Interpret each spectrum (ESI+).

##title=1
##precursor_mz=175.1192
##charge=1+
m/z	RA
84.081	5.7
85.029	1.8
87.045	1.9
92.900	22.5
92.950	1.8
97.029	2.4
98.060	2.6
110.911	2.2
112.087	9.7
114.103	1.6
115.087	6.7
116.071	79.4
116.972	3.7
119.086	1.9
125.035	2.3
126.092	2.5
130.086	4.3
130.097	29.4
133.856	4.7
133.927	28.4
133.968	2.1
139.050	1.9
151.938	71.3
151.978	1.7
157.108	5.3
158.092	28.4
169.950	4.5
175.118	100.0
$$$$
Ion C6H15N4O2+, likely [M+H]+ of C6H14N4O2; structure open. Confidence 0.95. Observed at 0.6 min.
Fragment ions: m/z 84.081 C5H10N+; m/z 112.087 C5H10N3+; m/z 115.087 C5H11N2O+; m/z 116.071 C5H10NO2+; m/z 130.097 C5H12N3O+; m/z 157.108 C6H13N4O+; m/z 158.092 C6H12N3O2+; m/z 175.118 C6H15N4O2+ precursor
Candidates for C6H14N4O2 [M+H]+, with the chance of each: Arginine, NC(N)=NCCCC(N)C(=O)O, p=37%; other, p=63%

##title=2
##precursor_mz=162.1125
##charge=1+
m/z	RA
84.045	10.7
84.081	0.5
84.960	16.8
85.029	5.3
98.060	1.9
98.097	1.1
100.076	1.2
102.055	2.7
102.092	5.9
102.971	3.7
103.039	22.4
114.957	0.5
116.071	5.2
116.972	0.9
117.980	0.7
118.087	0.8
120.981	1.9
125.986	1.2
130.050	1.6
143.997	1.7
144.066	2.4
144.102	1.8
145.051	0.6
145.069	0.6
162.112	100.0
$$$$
Composition C7H16NO3+; not identified further. Likely class: Organonitrogen compounds. Confidence 1.00. Observed at 0.6 min.
Fragment ions: m/z 84.045 C4H6NO+; m/z 85.029 C4H5O2+; m/z 98.060 C5H8NO+; m/z 98.097 C6H12N+; m/z 100.076 C5H10NO+; m/z 102.055 C4H8NO2+; m/z 102.092 C5H12NO+; m/z 103.039 C4H7O3+; m/z 116.071 C5H10NO2+; m/z 144.102 C7H14NO2+; m/z 162.112 C7H16NO3+ precursor

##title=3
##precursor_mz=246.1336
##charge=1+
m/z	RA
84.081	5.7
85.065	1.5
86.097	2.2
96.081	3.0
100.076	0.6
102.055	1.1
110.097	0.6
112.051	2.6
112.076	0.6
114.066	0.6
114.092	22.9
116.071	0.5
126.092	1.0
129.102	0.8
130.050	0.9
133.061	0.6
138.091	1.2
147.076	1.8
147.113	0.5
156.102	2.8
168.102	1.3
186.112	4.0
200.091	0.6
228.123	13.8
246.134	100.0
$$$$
Ion C11H20NO5+, likely [M+H]+ of C11H19NO5; structure open. Confidence 0.76. Observed at 0.6 min.
Fragment ions: m/z 84.081 C5H10N+; m/z 85.065 C5H9O+; m/z 86.097 C5H12N+; m/z 96.081 C6H10N+; m/z 102.055 C4H8NO2+; m/z 114.092 C6H12NO+; m/z 126.092 C7H12NO+; m/z 138.091 C8H12NO+; m/z 156.102 C8H14NO2+; m/z 168.102 C9H14NO2+; m/z 186.112 C9H16NO3+; m/z 228.123 C11H18NO4+; m/z 246.134 C11H20NO5+ precursor
Candidates for C11H19NO5 [M+H]+, with the chance of each: CC(=O)CC(C)NC(C(=O)O)C(C)OC(C)=O, p=27%; other, p=73%

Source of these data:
Source given for the study: environmental samples
Instrument: Q Exactive
Preparation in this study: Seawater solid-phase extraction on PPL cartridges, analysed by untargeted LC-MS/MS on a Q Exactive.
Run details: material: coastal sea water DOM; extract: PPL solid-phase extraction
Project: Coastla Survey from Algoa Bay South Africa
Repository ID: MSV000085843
